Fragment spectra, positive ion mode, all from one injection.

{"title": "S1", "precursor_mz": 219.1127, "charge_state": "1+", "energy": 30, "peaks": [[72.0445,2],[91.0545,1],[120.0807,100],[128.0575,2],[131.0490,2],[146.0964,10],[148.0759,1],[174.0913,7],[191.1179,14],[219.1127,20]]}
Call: Composition C12H15N2O2+; not identified further. Confidence 1.00. Observed at 3.6 min.
Peak formulas, by exact mass: m/z 219.1127 C12H15N2O2+ (precursor); m/z 191.1179 C11H15N2O+ (loss of CO); m/z 174.0913 C11H12NO+ (loss of CH3NO); m/z 146.0964 C10H12N+ (loss of C2H3NO2); m/z 120.0807 C8H10N+ (loss of C4H5NO2)
Ranked candidates for C12H14N2O2 [M+H]+: Cyclo(L-Phe-Ala), CC1NC(=O)C(Cc2ccccc2)NC1=O 46%; not listed 54%

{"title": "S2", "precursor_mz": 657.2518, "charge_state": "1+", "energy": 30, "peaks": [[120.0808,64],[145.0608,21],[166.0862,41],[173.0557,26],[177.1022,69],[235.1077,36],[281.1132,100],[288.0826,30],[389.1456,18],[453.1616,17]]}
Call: Ion C30H37N6O11+, likely [M+H]+ of C30H36N6O11; structure open. Likely class: Polypeptides. Confidence 0.96. Observed at 3.6 min.
Peak formulas, by exact mass: m/z 453.1616 C19H25N4O9+; m/z 389.1456 C18H21N4O6+; m/z 288.0826 C10H14N3O7+; m/z 281.1132 C13H17N2O5+; m/z 235.1077 C12H15N2O3+; m/z 177.1022 C10H13N2O+; m/z 173.0557 C6H9N2O4+; m/z 166.0862 C9H12NO2+; m/z 145.0608 C5H9N2O3+; m/z 120.0808 C8H10N+
Ranked candidates for C30H36N6O11 [M+H]+: NCC(=O)NC(Cc1ccccc1)C(=O)NC(CC(=O)O)C(=O)NCC(=O)NC(CC(=O)O)C(=O)NC(Cc1ccccc1)C(=O)O (in silico) 20%; NC(Cc1ccccc1)C(=O)NCC(=O)NC(CC(=O)O)C(=O)NCC(=O)NC(CC(=O)O)C(=O)NC(Cc1ccccc1)C(=O)O (in silico) 3%; not listed 77%

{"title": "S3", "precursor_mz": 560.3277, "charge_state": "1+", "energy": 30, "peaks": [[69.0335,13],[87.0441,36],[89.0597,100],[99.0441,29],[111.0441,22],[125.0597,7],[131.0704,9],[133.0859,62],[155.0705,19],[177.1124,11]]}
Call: Ion C24H50NO13+, likely [M+NH4]+ of C24H46O13; structure open. Confidence 0.98. Observed at 3.6 min.
Peak formulas, by exact mass: m/z 177.1124 C8H17O4+; m/z 155.0705 C8H11O3+; m/z 133.0859 C6H13O3+; m/z 131.0704 C6H11O3+; m/z 125.0597 C7H9O2+; m/z 111.0441 C6H7O2+; m/z 99.0441 C5H7O2+; m/z 89.0597 C4H9O2+; m/z 87.0441 C4H7O2+; m/z 69.0335 C4H5O+

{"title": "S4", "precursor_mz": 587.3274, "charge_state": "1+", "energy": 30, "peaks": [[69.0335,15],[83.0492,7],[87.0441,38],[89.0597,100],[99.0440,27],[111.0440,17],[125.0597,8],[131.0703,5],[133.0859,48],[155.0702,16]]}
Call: Ion C26H51O14+, likely [M+H]+ of C26H50O14; structure open. Confidence 0.90. Observed at 3.6 min.
Peak formulas, by exact mass: m/z 155.0702 C8H11O3+; m/z 133.0859 C6H13O3+; m/z 131.0703 C6H11O3+; m/z 125.0597 C7H9O2+; m/z 111.0440 C6H7O2+; m/z 99.0440 C5H7O2+; m/z 89.0597 C4H9O2+; m/z 87.0441 C4H7O2+; m/z 83.0492 C5H7O+; m/z 69.0335 C4H5O+
Ranked candidates for C26H50O14 [M+H]+: OCCOCCOCCOCCOCCOC1COC2C(OCCOCCOCCOCCOCCO)COC12 (in silico) 9%; O=C(CCCCC(=O)OCCOCCOCCOCCOCCO)OCCOCCOCCOCCOCCO (in silico) 4%; not listed 87%

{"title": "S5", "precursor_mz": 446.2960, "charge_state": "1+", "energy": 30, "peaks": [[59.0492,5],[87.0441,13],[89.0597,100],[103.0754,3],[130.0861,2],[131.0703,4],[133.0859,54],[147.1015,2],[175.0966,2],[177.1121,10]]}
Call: Ion C19H44NO10+, likely [M+NH4]+ of C19H40O10; structure open. Confidence 0.99. Observed at 3.6 min.
Peak formulas, by exact mass: m/z 177.1121 C8H17O4+; m/z 133.0859 C6H13O3+; m/z 89.0597 C4H9O2+; m/z 87.0441 C4H7O2+; m/z 59.0492 C3H7O+
Ranked candidates for C19H40O10 [M+NH4]+: nonaethylene glycol monomethyl ether, COCCOCCOCCOCCOCCOCCOCCOCCOCCO 30%; OCCOCCOCCCOCCOCCOCCOCCOCCOCCO (in silico) 3%; not listed 67%

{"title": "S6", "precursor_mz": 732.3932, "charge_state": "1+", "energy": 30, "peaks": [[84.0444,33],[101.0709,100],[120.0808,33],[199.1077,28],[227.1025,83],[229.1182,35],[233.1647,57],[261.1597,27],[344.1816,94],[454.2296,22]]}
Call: Ion C35H54N7O10+, likely [M+H]+ of C35H53N7O10; structure open. Confidence 0.92. Observed at 3.6 min.
Peak formulas, by exact mass: m/z 454.2296 C20H32N5O7+; m/z 344.1816 C15H26N3O6+; m/z 261.1597 C15H21N2O2+; m/z 233.1647 C14H21N2O+; m/z 229.1182 C10H17N2O4+; m/z 227.1025 C10H15N2O4+; m/z 199.1077 C9H15N2O3+; m/z 120.0808 C8H10N+; m/z 101.0709 C4H9N2O+; m/z 84.0444 C4H6NO+
Ranked candidates for C35H53N7O10 [M+H]+: CC(C)CC(NC(=O)C(N)Cc1ccccc1)C(=O)NC(CCC(N)=O)C(=O)N1CCCC1C(=O)NC(CCC(=O)O)C(=O)NC(C(=O)O)C(C)C (in silico) 19%; not listed 81%

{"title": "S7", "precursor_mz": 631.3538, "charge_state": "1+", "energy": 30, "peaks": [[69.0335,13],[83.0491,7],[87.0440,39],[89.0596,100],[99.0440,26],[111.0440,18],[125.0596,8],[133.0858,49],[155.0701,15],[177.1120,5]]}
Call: Ion C28H55O15+, likely [M+H]+ of C28H54O15; structure open. Confidence 0.86. Observed at 3.6 min.
Peak formulas, by exact mass: m/z 177.1120 C8H17O4+; m/z 155.0701 C8H11O3+; m/z 133.0858 C6H13O3+; m/z 125.0596 C7H9O2+; m/z 111.0440 C6H7O2+; m/z 99.0440 C5H7O2+; m/z 89.0596 C4H9O2+; m/z 87.0440 C4H7O2+; m/z 83.0491 C5H7O+; m/z 69.0335 C4H5O+
Ranked candidates for C28H54O15 [M+H]+: OCCOCCOCCOCCOCCOCCOC1COC2C(OCCOCCOCCOCCOCCO)COC12 (in silico) 17%; not listed 83%

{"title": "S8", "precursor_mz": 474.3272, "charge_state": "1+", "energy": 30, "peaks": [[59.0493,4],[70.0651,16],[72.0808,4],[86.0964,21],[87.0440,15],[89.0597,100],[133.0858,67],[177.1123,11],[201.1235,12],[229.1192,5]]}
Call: Composition C21H48NO10+; not identified further. Confidence 0.98. Observed at 3.6 min.
Peak formulas, by exact mass: m/z 177.1123 C8H17O4+; m/z 133.0858 C6H13O3+; m/z 89.0597 C4H9O2+; m/z 87.0440 C4H7O2+

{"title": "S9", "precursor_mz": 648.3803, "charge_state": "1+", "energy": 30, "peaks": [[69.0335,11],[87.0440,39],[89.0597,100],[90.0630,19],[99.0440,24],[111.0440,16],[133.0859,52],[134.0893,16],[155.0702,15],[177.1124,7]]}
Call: Ion C28H58NO15+, likely [M+NH4]+ of C28H54O15; structure open. Confidence 0.92. Observed at 3.6 min.
Peak formulas, by exact mass: m/z 177.1124 C8H17O4+; m/z 155.0702 C8H11O3+; m/z 133.0859 C6H13O3+; m/z 111.0440 C6H7O2+; m/z 99.0440 C5H7O2+; m/z 89.0597 C4H9O2+; m/z 87.0440 C4H7O2+; m/z 69.0335 C4H5O+
Ranked candidates for C28H54O15 [M+NH4]+: OCCOCCOCCOCCOCCOCCOC1COC2C(OCCOCCOCCOCCOCCO)COC12 (in silico) 14%; not listed 86%

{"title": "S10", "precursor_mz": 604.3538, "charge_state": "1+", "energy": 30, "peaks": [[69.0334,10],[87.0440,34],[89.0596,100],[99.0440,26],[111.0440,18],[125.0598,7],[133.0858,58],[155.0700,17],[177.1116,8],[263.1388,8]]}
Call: Ion C26H54NO14+, likely [M+NH4]+ of C26H50O14; structure open. Confidence 0.95. Observed at 3.6 min.
Peak formulas, by exact mass: m/z 177.1116 C8H17O4+; m/z 155.0700 C8H11O3+; m/z 133.0858 C6H13O3+; m/z 125.0598 C7H9O2+; m/z 111.0440 C6H7O2+; m/z 99.0440 C5H7O2+; m/z 89.0596 C4H9O2+; m/z 87.0440 C4H7O2+; m/z 69.0334 C4H5O+

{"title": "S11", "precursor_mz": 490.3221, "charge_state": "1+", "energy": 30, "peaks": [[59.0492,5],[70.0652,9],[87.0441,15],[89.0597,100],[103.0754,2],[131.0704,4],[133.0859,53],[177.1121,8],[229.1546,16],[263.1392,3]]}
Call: Ion C21H48NO11+, likely [M+NH4]+ of C21H44O11; structure open. Confidence 0.96. Observed at 3.6 min.
Peak formulas, by exact mass: m/z 177.1121 C8H17O4+; m/z 133.0859 C6H13O3+; m/z 131.0704 C6H11O3+; m/z 89.0597 C4H9O2+; m/z 87.0441 C4H7O2+; m/z 59.0492 C3H7O+
Ranked candidates for C21H44O11 [M+NH4]+: COCCOCCOCCOCCOCCOCCOCCOCCOCCOCCO 8%; CC(O)COCCOCCOCCOCCOCCOCCOCCOCCOCCO 4%; not listed 88%

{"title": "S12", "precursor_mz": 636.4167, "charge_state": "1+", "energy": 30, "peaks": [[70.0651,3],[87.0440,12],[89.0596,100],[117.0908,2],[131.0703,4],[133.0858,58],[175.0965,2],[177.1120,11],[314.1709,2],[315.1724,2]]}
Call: Ion C28H62NO14+, likely [M+NH4]+ of C28H58O14; structure open. Confidence 0.94. Observed at 3.6 min.
Peak formulas, by exact mass: m/z 177.1120 C8H17O4+; m/z 133.0858 C6H13O3+; m/z 89.0596 C4H9O2+; m/z 87.0440 C4H7O2+
Ranked candidates for C28H58O14 [M+NH4]+: CCOCCOCCOCCOCCOCCOCCOCCOCCOCCOCCOCCOCCOCCO 19%; OCCOCCOCCOCCOCCOCCOCCCCOCCOCCOCCOCCOCCOCCO (in silico) 13%; not listed 68%

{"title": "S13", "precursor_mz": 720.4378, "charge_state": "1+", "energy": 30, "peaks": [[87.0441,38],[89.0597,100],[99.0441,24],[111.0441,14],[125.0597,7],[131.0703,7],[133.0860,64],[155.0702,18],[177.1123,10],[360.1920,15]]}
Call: Composition C32H66NO16+; not identified further. This ion alone may not settle the call. Confidence 0.90. Observed at 3.7 min.
Peak formulas, by exact mass: m/z 360.1920 C21H28O5+•; m/z 177.1123 C8H17O4+; m/z 155.0702 C8H11O3+; m/z 133.0860 C6H13O3+; m/z 131.0703 C6H11O3+; m/z 125.0597 C7H9O2+; m/z 111.0441 C6H7O2+; m/z 99.0441 C5H7O2+; m/z 89.0597 C4H9O2+; m/z 87.0441 C4H7O2+

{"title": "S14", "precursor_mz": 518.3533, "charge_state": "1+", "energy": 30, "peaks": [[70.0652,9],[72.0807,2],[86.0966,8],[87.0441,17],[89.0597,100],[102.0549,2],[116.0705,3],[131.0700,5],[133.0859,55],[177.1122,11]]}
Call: Ion C23H52NO11+, likely [M+NH4]+ of C23H48O11; structure open. Confidence 0.95. Observed at 3.7 min.
Peak formulas, by exact mass: m/z 177.1122 C8H17O4+; m/z 133.0859 C6H13O3+; m/z 131.0700 C6H11O3+; m/z 89.0597 C4H9O2+; m/z 87.0441 C4H7O2+

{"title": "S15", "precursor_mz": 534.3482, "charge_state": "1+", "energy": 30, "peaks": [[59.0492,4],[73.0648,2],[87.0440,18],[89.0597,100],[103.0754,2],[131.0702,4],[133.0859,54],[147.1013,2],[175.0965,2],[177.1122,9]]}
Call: Ion C23H52NO12+, likely [M+NH4]+ of C23H48O12; structure open. Confidence 0.99. Observed at 3.7 min.
Peak formulas, by exact mass: m/z 177.1122 C8H17O4+; m/z 133.0859 C6H13O3+; m/z 131.0702 C6H11O3+; m/z 89.0597 C4H9O2+; m/z 87.0440 C4H7O2+
Ranked candidates for C23H48O12 [M+NH4]+: CC(O)COCCOCCOCCOCCOCCOCCOCCOCCOCCOCCO 30%; COCCOCCOCCOCCOCCOCCOCCOCCOCCOCCOCCO 28%; OCCCOCCOCCOCCOCCOCCOCCOCCOCCOCCOCCO 12%; CC(CO)OCCOCCOCCOCCOCCOCCOCCOCCOCCOCCO (in silico) 3%; not listed 27%

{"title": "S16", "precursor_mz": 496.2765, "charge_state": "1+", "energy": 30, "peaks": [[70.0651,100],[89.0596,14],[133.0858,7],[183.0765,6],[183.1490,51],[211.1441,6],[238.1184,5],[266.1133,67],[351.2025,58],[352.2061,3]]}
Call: Ion C23H38N5O7+, likely [M+H]+ of C23H37N5O7; structure open. Likely class: Polypeptides. Confidence 0.93. Observed at 3.7 min.
Peak formulas, by exact mass: m/z 351.2025 C17H27N4O4+; m/z 266.1133 C12H16N3O4+; m/z 238.1184 C11H16N3O3+; m/z 211.1441 C11H19N2O2+; m/z 183.1490 C10H19N2O+; m/z 183.0765 C8H11N2O3+; m/z 133.0858 C6H13O3+; m/z 89.0596 C4H9O2+; m/z 70.0651 C4H8N+
Ranked candidates for C23H37N5O7 [M+H]+: CCC(C)C(NC(=O)C1CCCN1C(=O)CNC(=O)C1CCC(=O)N1)C(=O)NC(C(=O)O)C(C)C (in silico) 8%; CC(C)CC(NC(=O)C1CCCN1C(=O)CNC(=O)C1CCC(=O)N1)C(=O)NC(C(=O)O)C(C)C (in silico) 6%; not listed 86%

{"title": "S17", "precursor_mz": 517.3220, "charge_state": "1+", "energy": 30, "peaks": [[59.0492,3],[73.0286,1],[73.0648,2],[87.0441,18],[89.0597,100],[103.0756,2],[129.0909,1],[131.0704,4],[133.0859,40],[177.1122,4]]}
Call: Ion C23H49O12+, likely [M+H]+ of C23H48O12; structure open. Confidence 0.97. Observed at 3.7 min.
Peak formulas, by exact mass: m/z 177.1122 C8H17O4+; m/z 133.0859 C6H13O3+; m/z 89.0597 C4H9O2+; m/z 87.0441 C4H7O2+
Ranked candidates for C23H48O12 [M+H]+: COCCOCCOCCOCCOCCOCCOCCOCCOCCOCCOCCO 13%; OCCOCCOCCOCCOCCOCCCOCCOCCOCCOCCOCCO (in silico) 5%; CC(O)COCCOCCOCCOCCOCCOCCOCCOCCOCCOCCO 4%; not listed 78%

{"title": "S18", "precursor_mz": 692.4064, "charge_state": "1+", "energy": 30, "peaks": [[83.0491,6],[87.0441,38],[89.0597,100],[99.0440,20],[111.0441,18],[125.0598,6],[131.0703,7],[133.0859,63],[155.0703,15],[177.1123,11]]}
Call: Ion C30H62NO16+, likely [M+NH4]+ of C30H58O16; structure open. Confidence 0.98. Observed at 3.7 min.
Peak formulas, by exact mass: m/z 177.1123 C8H17O4+; m/z 155.0703 C8H11O3+; m/z 133.0859 C6H13O3+; m/z 131.0703 C6H11O3+; m/z 125.0598 C7H9O2+; m/z 111.0441 C6H7O2+; m/z 99.0440 C5H7O2+; m/z 89.0597 C4H9O2+; m/z 87.0441 C4H7O2+; m/z 83.0491 C5H7O+

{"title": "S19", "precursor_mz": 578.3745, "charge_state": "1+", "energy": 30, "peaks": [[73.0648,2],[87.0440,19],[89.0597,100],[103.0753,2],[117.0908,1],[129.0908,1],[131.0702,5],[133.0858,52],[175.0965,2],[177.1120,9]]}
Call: Ion C25H56NO13+, likely [M+NH4]+ of C25H52O13; structure open. Confidence 0.99. Observed at 3.7 min.
Peak formulas, by exact mass: m/z 177.1120 C8H17O4+; m/z 133.0858 C6H13O3+; m/z 131.0702 C6H11O3+; m/z 89.0597 C4H9O2+; m/z 87.0440 C4H7O2+
Ranked candidates for C25H52O13 [M+NH4]+: COCCOCCOCCOCCOCCOCCOCCOCCOCCOCCOCCOCCO 30%; CC(O)COCCOCCOCCOCCOCCOCCOCCOCCOCCOCCOCCO 13%; OCCCOCCOCCOCCOCCOCCOCCOCCOCCOCCOCCOCCO (in silico) 4%; not listed 53%

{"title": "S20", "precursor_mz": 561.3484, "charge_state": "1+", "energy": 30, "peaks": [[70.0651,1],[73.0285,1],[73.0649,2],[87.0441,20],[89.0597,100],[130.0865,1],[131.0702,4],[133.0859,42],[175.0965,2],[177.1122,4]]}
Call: Ion C25H53O13+, likely [M+H]+ of C25H52O13; structure open. Likely class: Organooxygen compounds. Confidence 0.92. Observed at 3.7 min.
Peak formulas, by exact mass: m/z 177.1122 C8H17O4+; m/z 133.0859 C6H13O3+; m/z 89.0597 C4H9O2+; m/z 87.0441 C4H7O2+
Ranked candidates for C25H52O13 [M+H]+: COCCOCCOCCOCCOCCOCCOCCOCCOCCOCCOCCOCCO 9%; CC(COCCOCCOCCOCCOCCOCCO)OCCOCCOCCOCCOCCO (in silico) 5%; OCCOCCOCCOCCOCCOCCCOCCOCCOCCOCCOCCOCCO (in silico) 4%; not listed 82%

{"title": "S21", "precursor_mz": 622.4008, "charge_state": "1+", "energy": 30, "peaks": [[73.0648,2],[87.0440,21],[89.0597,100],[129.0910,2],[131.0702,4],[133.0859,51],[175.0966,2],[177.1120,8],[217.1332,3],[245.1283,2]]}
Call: Ion C27H60NO14+, likely [M+NH4]+ of C27H56O14; structure open. Confidence 0.95. Observed at 3.7 min.
Peak formulas, by exact mass: m/z 177.1120 C8H17O4+; m/z 133.0859 C6H13O3+; m/z 131.0702 C6H11O3+; m/z 89.0597 C4H9O2+; m/z 87.0440 C4H7O2+
Ranked candidates for C27H56O14 [M+NH4]+: COCCOCCOCCOCCOCCOCCOCCOCCOCCOCCOCCOCCOCCO 30%; CC(O)COCCOCCOCCOCCOCCOCCOCCOCCOCCOCCOCCOCCO (in silico) 4%; not listed 66%

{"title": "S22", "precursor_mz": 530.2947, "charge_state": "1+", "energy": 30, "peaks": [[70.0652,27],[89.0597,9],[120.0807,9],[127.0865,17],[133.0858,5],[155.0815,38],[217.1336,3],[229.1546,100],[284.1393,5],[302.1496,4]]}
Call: Level 4: C28H37F2N5O3 | [M+H]+. Observed at 3.8 min.
Peak formulas, by exact mass: m/z 302.1496 C16H20N3O3+; m/z 284.1393 C16H18N3O2+; m/z 229.1546 C11H21N2O3+; m/z 155.0815 C7H11N2O2+; m/z 127.0865 C6H11N2O+; m/z 120.0807 C8H10N+; m/z 70.0652 C4H8N+

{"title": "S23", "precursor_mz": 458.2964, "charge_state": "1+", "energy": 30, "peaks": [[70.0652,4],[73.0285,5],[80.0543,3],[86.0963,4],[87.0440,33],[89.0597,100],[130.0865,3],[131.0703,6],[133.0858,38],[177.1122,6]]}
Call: Ion C20H44NO10+, likely [M+NH4]+ of C20H40O10; structure open. Confidence 0.91. Observed at 4.0 min.
Peak formulas, by exact mass: m/z 177.1122 C8H17O4+; m/z 133.0858 C6H13O3+; m/z 131.0703 C6H11O3+; m/z 89.0597 C4H9O2+; m/z 87.0440 C4H7O2+; m/z 73.0285 C3H5O2+
Ranked candidates: 1,4,7,10,13,16,19,22,25,28-decaoxacyclotriacontane, C1COCCOCCOCCOCCOCCOCCOCCOCCOCCO1 as [M+NH4]+ 15%; NCCOCCOCCOCCOCCOCCOCCOCCOCCOCCO as [M+H]+ 11%; C=COCCOCCOCCOCCOCCOCCOCCOCCOCCO as [M+NH4]+ (in silico) 8%; not listed 66%

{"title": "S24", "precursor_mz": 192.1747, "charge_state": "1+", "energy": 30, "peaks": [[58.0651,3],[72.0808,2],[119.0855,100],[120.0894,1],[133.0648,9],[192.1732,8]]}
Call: Composition C13H22N+; not identified further. Confidence 0.98. Observed at 4.1 min.
Peak formulas, by exact mass: m/z 192.1732 C13H22N+ (precursor); m/z 119.0855 C9H11+ (loss of C4H11N)

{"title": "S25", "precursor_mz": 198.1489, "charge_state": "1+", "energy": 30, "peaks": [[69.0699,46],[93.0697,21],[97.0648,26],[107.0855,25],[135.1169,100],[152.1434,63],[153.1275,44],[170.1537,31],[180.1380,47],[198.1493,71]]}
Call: Composition C11H20NO2+; not identified further. Confidence 1.00. Observed at 4.1 min.
Peak formulas, by exact mass: m/z 198.1493 C11H20NO2+ (precursor); m/z 180.1380 C11H18NO+ (loss of H2O); m/z 170.1537 C10H20NO+ (loss of CO); m/z 153.1275 C10H17O+ (loss of CH3NO); m/z 152.1434 C10H18N+ (loss of CH2O2); m/z 135.1169 C10H15+ (loss of CH5NO2); m/z 107.0855 C8H11+ (loss of C3H9NO2); m/z 97.0648 C6H9O+; m/z 93.0697 C7H9+; m/z 69.0699 C5H9+
Ranked candidates for C11H19NO2 [M+H]+: azacyclododecane-2,12-dione, O=C1CCCCCCCCCC(=O)N1 11%; not listed 89%

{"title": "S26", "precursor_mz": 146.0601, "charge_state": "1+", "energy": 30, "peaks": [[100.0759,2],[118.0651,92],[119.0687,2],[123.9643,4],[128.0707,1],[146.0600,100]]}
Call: Composition C9H8NO+; not identified further. Confidence 1.00. Observed at 4.1 min.
Peak formulas, by exact mass: m/z 146.0600 C9H8NO+ (precursor); m/z 118.0651 C8H8N+ (loss of CO)

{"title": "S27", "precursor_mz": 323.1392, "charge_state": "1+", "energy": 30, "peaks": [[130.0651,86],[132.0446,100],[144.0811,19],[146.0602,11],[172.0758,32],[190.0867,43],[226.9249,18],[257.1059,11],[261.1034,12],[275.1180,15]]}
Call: Tentative composition C19H19N2O3+. Confidence 0.88. Observed at 4.1 min.
Peak formulas, by exact mass: m/z 275.1180 C18H15N2O+ (loss of CH4O2); m/z 190.0867 C11H12NO2+; m/z 172.0758 C11H10NO+; m/z 146.0602 C9H8NO+; m/z 144.0811 C10H10N+; m/z 132.0446 C8H6NO+; m/z 130.0651 C9H8N+

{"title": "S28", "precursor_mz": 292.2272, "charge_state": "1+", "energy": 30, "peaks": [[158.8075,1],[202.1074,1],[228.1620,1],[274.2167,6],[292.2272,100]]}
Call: Composition C18H30NO2+; not identified further. Confidence 0.97. Observed at 4.2 min.
Peak formulas, by exact mass: m/z 292.2272 C18H30NO2+ (precursor); m/z 274.2167 C18H28NO+ (loss of H2O)
Ranked candidates: CC12CCC3C(CCC4NC(=O)CCC43C)C1CCC2O as [M+H]+ 6%; CC12CCC3C(CCC4C(=O)NCCC43C)C1CCC2O as [M+H]+ 4%; CC12CCC3C(CCC45CC34CCC5=O)C1CCC2O as [M+NH4]+ 3%; not listed 87%

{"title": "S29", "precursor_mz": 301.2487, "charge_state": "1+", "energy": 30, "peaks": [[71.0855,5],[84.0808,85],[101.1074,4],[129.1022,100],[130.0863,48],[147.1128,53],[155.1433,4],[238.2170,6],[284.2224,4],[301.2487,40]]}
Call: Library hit: Lys-C10:0; C16H32N2O3; [M+H]+; NCCCCC(NC(=O)CCCCCCCCC)C(=O)O. The isomer C10:0 N-Acyl Lysine (CCCCCCCCCC(=O)NCCCCC(N)C(=O)O) fits about as well. Observed at 4.2 min.
Peak formulas, by exact mass: m/z 301.2487 C16H33N2O3+ (precursor); m/z 284.2224 C16H30NO3+ (loss of NH3); m/z 238.2170 C15H28NO+ (loss of CH5NO2); m/z 155.1433 C10H19O+; m/z 147.1128 C6H15N2O2+; m/z 130.0863 C6H12NO2+; m/z 129.1022 C6H13N2O+; m/z 101.1074 C5H13N2+; m/z 84.0808 C5H10N+; m/z 71.0855 C5H11+

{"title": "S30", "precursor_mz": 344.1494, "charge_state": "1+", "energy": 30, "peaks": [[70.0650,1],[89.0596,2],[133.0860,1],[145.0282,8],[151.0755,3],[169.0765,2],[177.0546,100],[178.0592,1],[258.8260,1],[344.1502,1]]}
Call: Composition C19H22NO5+; not identified further. Confidence 1.00. Observed at 4.2 min.
Peak formulas, by exact mass: m/z 344.1502 C19H22NO5+ (precursor); m/z 177.0546 C10H9O3+; m/z 145.0282 C9H5O2+

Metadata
Organism: Lacticaseibacillus casei
Acquired on: Thermo Orbitrap Exploris 120
Genotype: wild type
Material: bacterial cells
Time: 2 hours
Method: positive ion mode, reversed phase
Treatment: hydrogen peroxide oxidative stress
Medium: MRS
Dose: 1.5 mM
Dataset: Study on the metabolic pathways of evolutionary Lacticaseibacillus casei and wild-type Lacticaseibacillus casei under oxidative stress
